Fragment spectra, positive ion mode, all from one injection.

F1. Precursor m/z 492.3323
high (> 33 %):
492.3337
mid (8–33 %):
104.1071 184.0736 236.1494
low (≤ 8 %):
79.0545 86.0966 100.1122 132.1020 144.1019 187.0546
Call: Level 3: LDGTS 18:5 | C28H45NO6 | [M+H]+. Double-bond position and branching are not determined. Observed at 573 s.
Fragment ions: 492.3337 C28H46NO6+ (precursor) | 236.1494 C10H22NO5+ | 144.1019 C7H14NO2+ | 132.1020 C6H14NO2+ | 100.1122 C6H14N+ | 79.0545 C6H7+

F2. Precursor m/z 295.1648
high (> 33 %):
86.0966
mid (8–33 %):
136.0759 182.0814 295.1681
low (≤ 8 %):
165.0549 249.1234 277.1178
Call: Ile-Tyr, C15H22N2O4, [M+H]+, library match (level 2). SMILES CCC(C)C(N)C(=O)NC(Cc1ccc(O)cc1)C(=O)O No standard was run, so an isomer is possible. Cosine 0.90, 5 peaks. Observed at 166 s.
Fragment ions: 295.1681 C15H23N2O4+ (precursor) | 182.0814 C9H12NO3+ loss of C6H11NO | 165.0549 C9H9O3+ loss of C6H14N2O | 136.0759 C8H10NO+ loss of C7H13NO3 | 86.0966 C5H12N+

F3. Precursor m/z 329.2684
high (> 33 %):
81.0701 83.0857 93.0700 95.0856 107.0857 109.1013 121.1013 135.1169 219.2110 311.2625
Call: Level 3: C19H36O4 | [M+H]+ | MG 16:1 or isomer. The chain is known only by its carbons and double bonds. Observed at 609 s.
Fragment ions: 219.2110 C16H27+ loss of C3H10O4 | 135.1169 C10H15+ loss of C9H22O4 | 121.1013 C9H13+ | 109.1013 C8H13+ | 107.0857 C8H11+ | 95.0856 C7H11+ | 93.0700 C7H9+ | 83.0857 C6H11+ | 81.0701 C6H9+

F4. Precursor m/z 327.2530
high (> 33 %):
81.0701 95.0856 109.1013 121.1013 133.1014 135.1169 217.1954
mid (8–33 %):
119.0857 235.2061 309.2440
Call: [M+H]+ of C19H34O4. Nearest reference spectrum Nephromopsic acid, CCCCCCCCCCCCCC1OC(=O)C(C)C1C(=O)O; the fit is partial, so an isomer is as likely. The isomer Neodihydroprotolichesterinic acid fits about as well. Observed at 569 s.
Fragment ions: 309.2440 C19H33O3+ loss of H2O | 217.1954 C16H25+ loss of C3H10O4 | 135.1169 C10H15+ loss of C9H20O4 | 133.1014 C10H13+ loss of C9H22O4 | 121.1013 C9H13+ | 119.0857 C9H11+ | 109.1013 C8H13+ | 95.0856 C7H11+ | 81.0701 C6H9+

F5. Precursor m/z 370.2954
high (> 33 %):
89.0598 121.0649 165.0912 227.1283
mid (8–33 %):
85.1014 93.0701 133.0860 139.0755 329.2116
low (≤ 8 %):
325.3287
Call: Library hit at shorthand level: MG 18:3 | C21H36O4 | [M+NH4]+. The chain is known only by its carbons and double bonds. Observed at 646 s.
Fragment ions: 227.1283 C12H19O4+ loss of C9H21N | 165.0912 C10H13O2+ | 139.0755 C8H11O2+ | 121.0649 C8H9O+ | 93.0701 C7H9+ | 85.1014 C6H13+

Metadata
Source given for the study: Pseudonitzschia
MS platform: Q-Exactive
Study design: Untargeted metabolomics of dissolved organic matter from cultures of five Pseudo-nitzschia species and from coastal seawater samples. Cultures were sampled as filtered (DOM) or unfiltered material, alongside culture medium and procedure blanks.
Setting: coastal seawater site
Material: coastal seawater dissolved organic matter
Extract: unfiltered
Title: Pseudonitzschia Metabolomes
Tags: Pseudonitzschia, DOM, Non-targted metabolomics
